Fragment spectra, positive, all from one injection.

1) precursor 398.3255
85.0278	24	C4H5O2+
91.0429	2
119.0861	4	C9H11+
135.1106	5
161.1315	3	C12H17+
173.1281	3
219.2062	4
275.0637	3
299.2568	3	C18H35O3+ (C5H9NO lost)
303.2075	3
322.2454	3
379.3246	3
396.3133	5
398.3242	100	C23H44NO4+ (precursor)
Interpretation: Ion formula C23H44NO4+; adduct and structure open. (p = 0.91). Observed at 7.1 min.

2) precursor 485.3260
159.1182	17
175.1444	24
184.0702	10
187.1480	15	C14H19+
199.1477	12	C15H19+
201.1624	10	C15H21+
421.3084	25	C29H41O2+ (CH2O2 + H2O lost)
422.3092	11
439.3219	20
449.3062	20
450.3087	12
467.3128	100	C30H43O4+ (H2O lost)
468.3188	31
485.3282	34	C30H45O5+ (precursor)
Interpretation: Ion formula C30H45O5+; adduct and structure open. (p = 0.99). Observed at 7.2 min.

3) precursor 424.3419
81.0691	2	C6H9+
85.0281	18	C4H5O2+
133.0983	1
144.0992	3
147.1140	2
173.1312	1	C13H17+
209.1313	1	C16H17+
263.2341	1
405.3484	3
407.3274	1
409.3487	2
422.2645	1
422.3465	2
424.3410	100	C25H46NO4+ (precursor)
Interpretation: Ion formula C25H46NO4+; adduct and structure open. (p = 0.99). Observed at 7.3 min.

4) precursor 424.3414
81.0697	2	C6H9+
83.0830	2
85.0275	17	C4H5O2+
95.0852	1	C7H11+
97.1018	2
137.1332	1
144.1020	4	C7H14NO2+
145.1008	1	C11H13+
203.1806	1
215.1767	1
405.3491	1
409.3395	1
422.3171	2
424.3416	100	C25H46NO4+ (precursor)
Interpretation: Ion formula C25H46NO4+; adduct and structure open. Likely class: Fatty Acyls. (p = 0.99). Observed at 7.3 min.

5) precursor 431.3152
113.0588	5	C6H9O2+
133.1000	5	C10H13+
145.1013	4	C11H13+
147.1167	5	C11H15+
157.1009	12	C12H13+
159.1153	8	C12H15+
253.1932	35	C19H25+ (C8H18O4 lost)
254.1999	6
271.2044	74	C19H27O+ (C8H16O3 lost)
272.2093	13
355.2641	9
413.3042	39	C27H41O3+ (H2O lost)
414.3073	7
431.3147	100	C27H43O4+ (precursor)
Interpretation: Ion formula C27H43O4+; adduct and structure open. (p = 1.00). Observed at 7.3 min.

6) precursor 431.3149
121.1010	6	C9H13+
133.1010	4	C10H13+
147.1168	6	C11H15+
157.1002	14	C12H13+
159.1169	7	C12H15+
175.1122	5
253.1934	46	C19H25+ (C8H18O4 lost)
254.1978	9
271.2050	84	C19H27O+ (C8H16O3 lost)
272.2081	17
355.2631	6
413.3043	40
414.3085	10
431.3147	100	C27H43O4+ (precursor)
Interpretation: Level 3: related to the [M+H]+ ion of diosgenin, CC1CCC2(OC1)OC1CC3C4CC=C5CC(O)CCC5(C)C4CCC3(C)C1C2C, with +O (+15.9949 Da). Likely C27H42O4, observed as [M+H]+. The formula is firmer than the structure. Observed at 7.4 min.

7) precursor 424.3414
83.0848	3	C6H11+
85.0287	17	C4H5O2+
97.1017	1	C7H13+
109.1000	1	C8H13+
115.0484	1
135.1161	2	C10H15+
144.1004	2	C7H14NO2+
161.1339	1
337.1938	1
355.2169	2
382.3097	1
409.3486	2
422.3190	2
424.3419	100	C25H46NO4+ (precursor)
Interpretation: Ion formula C25H46NO4+; adduct and structure open. Likely class: Fatty Acyls. (p = 0.99). Observed at 7.4 min.

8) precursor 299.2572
81.0692	17	C6H9+
83.0854	30	C6H11+
95.0849	18	C7H11+
97.1008	43	C7H13+
109.1010	16	C8H13+ (C10H22O3 lost)
111.1161	25	C8H15+ (C10H20O3 lost)
125.1325	13	C9H17+ (C9H18O3 lost)
149.1320	15	C11H17+ (C7H18O3 lost)
245.2250	33	C18H29+ (3 H2O lost)
263.2357	63	C18H31O+ (2 H2O lost)
264.2395	14
281.2466	100	C18H33O2+ (H2O lost)
282.2503	15
299.2579	17	C18H35O3+ (precursor)
Interpretation: Ion formula C18H35O3+; adduct and structure open. (p = 1.00). Observed at 7.4 min.

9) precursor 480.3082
165.0897	4	C10H13O2+
173.0190	3
216.0626	5	C5H15NO6P+
265.2522	3
308.2936	14	C20H38NO+ (C3H9O6P lost)
309.3004	4
311.2591	5
339.2888	94	C21H39O3+ (C2H8NO4P lost)
340.2912	22
419.2505	4
425.3381	4
462.2969	30	C23H45NO6P+ (H2O lost)
463.3011	5
480.3076	100	C23H47NO7P+ (precursor)
Interpretation: Fragments are those of a lysophosphatidylethanolamine. Mass fits LPE 18:1, C23H46NO7P, as [M+H]+. Observed at 7.4 min.

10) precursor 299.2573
81.0696	13	C6H9+
83.0852	28	C6H11+
95.0850	16	C7H11+
97.1011	45	C7H13+
109.1004	19	C8H13+ (C10H22O3 lost)
111.1167	24	C8H15+ (C10H20O3 lost)
121.1006	13	C9H13+ (C9H22O3 lost)
149.1312	15	C11H17+ (C7H18O3 lost)
245.2252	32	C18H29+ (3 H2O lost)
263.2351	63	C18H31O+ (2 H2O lost)
264.2386	15
281.2461	100	C18H33O2+ (H2O lost)
282.2502	21
299.2568	20	C18H35O3+ (precursor)
Interpretation: Ion formula C18H35O3+; adduct and structure open. (p = 1.00). Observed at 7.4 min.

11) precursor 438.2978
140.0678	2
155.0090	4	C3H8O5P+
266.2835	53	C18H36N+ (C3H9O6P lost)
267.2885	10
284.2940	14	C18H38NO+ (C3H7O5P lost)
285.2968	3
364.2594	5	C18H39NO4P+ (C3H6O2 lost)
395.2574	3
420.2864	5	C21H43NO5P+ (H2O lost)
438.2971	100	C21H45NO6P+ (precursor)
Interpretation: Tentative: LPE O-16:1 (C21H44NO6P, [M+H]+). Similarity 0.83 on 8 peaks. Observed at 7.4 min.

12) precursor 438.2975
142.0257	2	C2H9NO4P+
155.0094	2	C3H8O5P+
198.0536	2
266.2828	25	C18H36N+ (C3H9O6P lost)
267.2866	5
284.2942	7	C18H38NO+ (C3H7O5P lost)
285.2961	1
364.2589	3	C18H39NO4P+ (C3H6O2 lost)
395.2543	2
420.2856	5	C21H43NO5P+ (H2O lost)
421.2918	1
436.3347	1
438.2977	100	C21H45NO6P+ (precursor)
Interpretation: Level 3: C21H44NO6P | [M+H]+ | LPE O-16:1 or isomer. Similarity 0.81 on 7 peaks. Observed at 7.4 min.

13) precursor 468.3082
216.0627	4	C5H15NO6P+
296.2947	5	C19H38NO+ (C3H9O6P lost)
327.2406	3
327.2892	100	C20H39O3+ (C2H8NO4P lost)
328.2922	18
329.2900	4
407.2549	4
450.2945	14	C22H45NO6P+ (H2O lost)
468.3091	43	C22H47NO7P+ (precursor)
Interpretation: [M+H]+ of LPE 17:0, C22H46NO7P (rule-based lipid annotation). Observed at 7.4 min.

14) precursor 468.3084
216.0644	3
296.2922	11	C19H38NO+ (C3H9O6P lost)
327.2883	100	C20H39O3+ (C2H8NO4P lost)
328.2922	21
407.2532	4	C20H40O6P+ (C2H7NO lost)
450.2960	15	C22H45NO6P+ (H2O lost)
451.2992	4
468.3085	58	C22H47NO7P+ (precursor)
Interpretation: lysophosphatidylethanolamine; LPE 17:0; C22H46NO7P; [M+H]+. Observed at 7.5 min.

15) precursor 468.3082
155.0107	6	C3H8O5P+
216.0616	5	C5H15NO6P+
296.2961	8
313.2724	15	C19H37O3+ (C3H10NO4P lost)
314.2763	4
327.2891	100	C20H39O3+ (C2H8NO4P lost)
328.2918	24
329.2952	3
407.2518	8
449.2609	4
450.2965	21	C22H45NO6P+ (H2O lost)
451.3009	5
466.3490	4
468.3085	97	C22H47NO7P+ (precursor)
Interpretation: [M+H]+ of LPE 17:0, C22H46NO7P (rule-based lipid annotation). Branching and the place of the chain on the backbone are not determined. Observed at 7.5 min.

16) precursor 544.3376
86.0951	3	C5H12N+
104.1070	38	C5H14NO+
146.9820	9	C2H5NaO4P+
184.0724	3
339.2929	10
485.2638	72	C23H43NaO7P+ (C3H9N lost)
486.2638	17
541.3290	19
541.8336	12
542.3354	3
544.3381	100	C26H52NNaO7P+ (precursor)
Interpretation: Ion C26H52NNaO7P+, likely [M+Na]+ of C26H52NO7P; structure open. Likely class: Glycerophospholipids. (p = 0.97). Observed at 7.5 min.

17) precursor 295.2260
81.0704	18	C6H9+
91.0508	14
95.0854	28	C7H11+
99.0792	16	C6H11O+ (C12H20O2 lost)
105.0701	12	C8H9+ (C10H22O3 lost)
147.1173	17
151.1111	23	C10H15O+ (C8H16O2 lost)
179.1455	21
241.1963	15
261.2224	13
277.2149	100	C18H29O2+ (H2O lost)
278.2188	37
279.2304	14
295.2297	29
Interpretation: Ion formula C18H31O3+; adduct and structure open. (p = 1.00). Observed at 7.5 min.

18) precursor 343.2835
81.0695	19	C6H9+
95.0852	23	C7H11+
109.0997	19
123.1156	16	C9H15+
135.1151	10
173.1188	9
201.1472	10	C11H21O3+ (C9H18O lost)
243.2089	9	C18H27+ (C2H12O4 lost)
261.2206	37	C18H29O+ (C2H10O3 lost)
279.2310	100	C18H31O2+ (C2H8O2 lost)
280.2328	15
297.2394	22
325.2727	20	C20H37O3+ (H2O lost)
343.2835	18	C20H39O4+ (precursor)
Interpretation: Ion formula C20H39O4+; adduct and structure open. (p = 1.00). Observed at 7.6 min.

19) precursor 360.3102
81.0699	23	C6H9+
95.0858	23	C7H11+
109.1008	22	C8H13+
123.1152	15
133.1004	13	C10H13+
137.1319	15	C10H17+
201.1476	36	C11H21O3+ (C9H21NO lost)
261.2197	41	C18H29O+ (C2H13NO3 lost)
279.2310	100	C18H31O2+ (C2H11NO2 lost)
280.2336	14
297.2415	23	C18H33O3+ (C2H9NO lost)
307.2624	19	C20H35O2+ (2 H2O + NH3 lost)
325.2720	48	C20H37O3+ (H2O + NH3 lost)
343.2846	19	C20H39O4+ (NH3 lost)
Interpretation: Ion C20H42NO4+, likely [M+NH4]+ of C20H38O4; structure open. (p = 0.91). Observed at 7.6 min.

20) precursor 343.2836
81.0702	23	C6H9+
95.0860	22	C7H11+
109.1013	15	C8H13+
121.0999	16	C9H13+
135.1178	9
161.1328	12	C12H17+ (C8H22O4 lost)
201.1473	9	C11H21O3+ (C9H18O lost)
243.2095	14	C18H27+ (C2H12O4 lost)
261.2209	25	C18H29O+ (C2H10O3 lost)
279.2309	100	C18H31O2+ (C2H8O2 lost)
280.2344	21
297.2422	17	C18H33O3+ (C2H6O lost)
325.2722	23	C20H37O3+ (H2O lost)
343.2838	13	C20H39O4+ (precursor)
Interpretation: Ion formula C20H39O4+; adduct and structure open. (p = 1.00). Observed at 7.6 min.

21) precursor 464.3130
142.0251	2
155.0096	2	C3H8O5P+
173.0194	2	C3H10O6P+
198.0493	1
292.2992	24	C20H38N+ (C3H9O6P lost)
293.3022	6
310.3091	10	C20H40NO+ (C3H7O5P lost)
311.3109	2
327.2904	2
390.2753	2	C20H41NO4P+ (C3H6O2 lost)
421.2660	1
446.2994	5	C23H45NO5P+ (H2O lost)
447.3060	1
464.3131	100	C23H47NO6P+ (precursor)
Interpretation: C23H46NO6P, [M+H]+: LPE O-18:2 or an isomer (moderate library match). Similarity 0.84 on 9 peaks. Observed at 7.7 min.

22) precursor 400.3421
85.0285	29	C4H5O2+
86.0311	2
135.1106	2
136.0593	5	C4H10NO4+
144.1026	2
161.1340	2
177.1320	2
199.0742	2
226.1581	2
341.2644	8
364.3240	2
383.3128	2	C23H43O4+ (NH3 lost)
398.3101	5
400.3420	100	C23H46NO4+ (precursor)
Interpretation: Ion formula C23H46NO4+; adduct and structure open. (p = 0.99). Observed at 7.7 min.

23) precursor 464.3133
142.0248	2
155.0099	5	C3H8O5P+
173.0228	3
292.3002	50	C20H38N+ (C3H9O6P lost)
293.3021	10
310.3106	11	C20H40NO+ (C3H7O5P lost)
311.3153	3
390.2771	6	C20H41NO4P+ (C3H6O2 lost)
446.3058	6
464.3134	100	C23H47NO6P+ (precursor)
Interpretation: Level 3: C23H46NO6P | [M+H]+ | LPE O-18:2 or isomer. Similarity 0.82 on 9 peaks. Observed at 7.7 min.

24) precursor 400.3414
81.0704	2	C6H9+
85.0274	22	C4H5O2+
119.0830	2
123.1187	3
136.0630	3
144.1022	3	C7H14NO2+
161.1308	2
201.1625	2	C15H21+ (C8H25NO4 lost)
239.2351	2	C16H31O+ (C7H15NO3 lost)
341.2699	5
382.3362	2
398.3100	5
398.3603	2
400.3423	100	C23H46NO4+ (precursor)
Interpretation: acylcarnitine; CAR 16:0; C23H45NO4; [M+H]+. Observed at 7.7 min.

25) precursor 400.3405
83.0855	2	C6H11+
85.0280	31	C4H5O2+
86.0308	2
133.1032	2
136.0618	2
143.1049	3
144.1014	4	C7H14NO2+
147.1190	2
239.2379	2
341.2667	4	C20H37O4+ (C3H9N lost)
342.2724	2
398.3170	3
398.3550	4
400.3416	100	C23H46NO4+ (precursor)
Interpretation: acylcarnitine; CAR 16:0; C23H45NO4; [M+H]+. The spectrum gives chain length, not branching or attachment site. Observed at 7.7 min.

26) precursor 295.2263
79.0548	11	C6H7+
107.0860	8	C8H11+ (C10H20O3 lost)
126.0562	9
133.1003	14	C10H13+ (C8H18O3 lost)
151.1143	22
162.0813	9
184.0719	12
190.9651	8
231.2133	10
240.0933	10
259.1976	8
274.1178	9
277.2154	100	C18H29O2+ (H2O lost)
278.2180	27
Interpretation: Ion formula C18H31O3+; adduct and structure open. (p = 1.00). Observed at 7.7 min.

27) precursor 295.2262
95.0848	15	C7H11+
105.0709	20
119.0843	16	C9H11+ (C9H20O3 lost)
121.1008	12	C9H13+ (C9H18O3 lost)
136.9322	15
149.1274	12
151.1102	19	C10H15O+ (C8H16O2 lost)
241.1959	10
275.1292	19
277.2145	100	C18H29O2+ (H2O lost)
278.2175	21
278.2502	12
279.2486	10
284.1612	24
Interpretation: Ion formula C18H31O3+; adduct and structure open. (p = 1.00). Observed at 7.7 min.

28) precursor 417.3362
81.0696	7	C6H9+
109.1004	6	C8H13+
133.1000	6	C10H13+
135.1147	7
161.1313	9	C12H17+
163.1477	5	C12H19+
175.1470	9	C13H19+
189.1640	5	C14H21+
215.1781	10	C16H23+
237.1818	6
243.2105	6	C18H27+ (C9H18O3 lost)
317.2479	5	C21H33O2+ (C6H12O lost)
399.3242	100	C27H43O2+ (H2O lost)
400.3285	16
Interpretation: Ion formula C27H45O3+; adduct and structure open. (p = 1.00). Observed at 7.8 min.
Candidates, with the chance of each: 3beta,7beta-Dihydroxy-5beta-cholestan-26-oic acid, CC(CCCC(C)C1CCC2C3C(O)CC4CC(O)CCC4(C)C3CCC12C)C(=O)O as [M+H-H2O]+ 15% | 3beta,12alpha-Dihydroxy-5beta-cholestan-26-oic acid, CC(CCCC(C)C1CCC2C3CCC4CC(O)CCC4(C)C3CC(O)C12C)C(=O)O as [M+H-H2O]+ 5% | 3-hydroxy-5-cholestenoic acid, CC(CCCC(C)C1CCC2C3CC=C4CC(O)CCC4(C)C3CCC12C)C(=O)O as [M+H]+ 4% | not listed 76%

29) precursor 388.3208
88.1117	50	C5H14N+
91.0557	11
107.0853	9	C8H11+
117.0686	13	C9H9+
137.0547	9
147.1168	14	C11H15+
171.1163	8	C13H15+
173.1340	10
198.1842	9	C12H24NO+ (C13H18O lost)
199.1477	9	C15H19+ (C10H23NO2 lost)
283.2005	13
327.1726	8
370.3078	9	C25H40NO+ (H2O lost)
388.3172	100	C25H42NO2+ (precursor)
Interpretation: Ion formula C25H42NO2+; adduct and structure open. (p = 0.96). Observed at 7.8 min.
Candidates for C25H41NO2 [M+H]+, with the chance of each: 3beta-(2-diethylaminoethoxy)androst-5-en-17-one, CCN(CC)CCOC1CCC2(C)C(=CCC3C4CCC(=O)C4(C)CCC32)C1 10% | CC1CC2(O)CC(C=CCCCN)CCC2(C)C2CCC3(C)C(=O)CCC3C12 5% | CC1CC2C3CCC(=O)C3(C)CCC2C2(C)CCC(C=CCCCN)CC12O 3% | not listed 82%

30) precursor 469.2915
83.0851	4
97.1008	4	C7H13+
98.9832	16	H4O4P+
155.0097	100	C3H8O5P+
156.0120	4
173.0197	37	C3H10O6P+
229.0461	64	C6H14O7P+
230.0513	4
297.2769	7	C19H37O2+ (C3H9O6P lost)
395.2540	15	C19H40O6P+ (C3H6O2 lost)
469.2912	87	C22H46O8P+ (precursor)
Interpretation: Lipid LPG O-16:1 (C22H45O8P, [M+H]+); chains and positions are not fixed. (p = 0.94). Observed at 7.8 min.

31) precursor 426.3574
85.0289	21	C4H5O2+
97.0998	1	C7H13+
135.1151	3
144.1024	2
149.1306	2
173.1304	1
175.1514	1
183.0425	2
367.2818	5	C22H39O4+ (C3H9N lost)
393.2461	2
424.2230	1
424.3068	1
424.3638	6
426.3564	100	C25H48NO4+ (precursor)
Interpretation: Level 3: CAR 18:1 | C25H47NO4 | [M+H]+. Observed at 7.9 min.

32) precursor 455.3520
95.0847	19	C7H11+
121.1004	19	C9H13+
135.1144	12
147.1144	18
161.1304	11
163.1469	19	C12H19+
189.1628	14	C14H21+
203.1795	16	C15H23+
235.1677	12	C15H23O2+
261.1863	14
289.2147	10	C19H29O2+ (C11H18O lost)
437.3401	41	C30H45O2+ (H2O lost)
438.3450	12
455.3505	100	C30H47O3+ (precursor)
Interpretation: Ion formula C30H47O3+; adduct and structure open. (p = 1.00). Observed at 8.0 min.

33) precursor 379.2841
81.0698	4	C6H9+
111.0416	5
119.0818	4
123.0429	71	C7H7O2+
137.0596	4	C8H9O2+
149.0570	8
268.2161	4
333.2767	11	C22H37O2+ (CH2O2 lost)
361.1994	4
361.2716	100	C23H37O3+ (H2O lost)
362.2769	16
363.2845	5
377.2630	15
379.2846	52	C23H39O4+ (precursor)
Interpretation: Ion C23H39O4+, likely [M+H]+ of C23H38O4; structure open. (p = 0.95). Observed at 8.1 min.
Candidates for C23H38O4 [M+H]+, with the chance of each: 17-(3,5-dihydroxyphenyl)heptadecanoic acid, O=C(O)CCCCCCCCCCCCCCCCc1cc(O)cc(O)c1 (in silico) 10% | not listed 90%

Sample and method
Organism or sample type: Mus musculus
MS platform: maXis
Treatment: saline, Streptococcus
Material: feces
Study: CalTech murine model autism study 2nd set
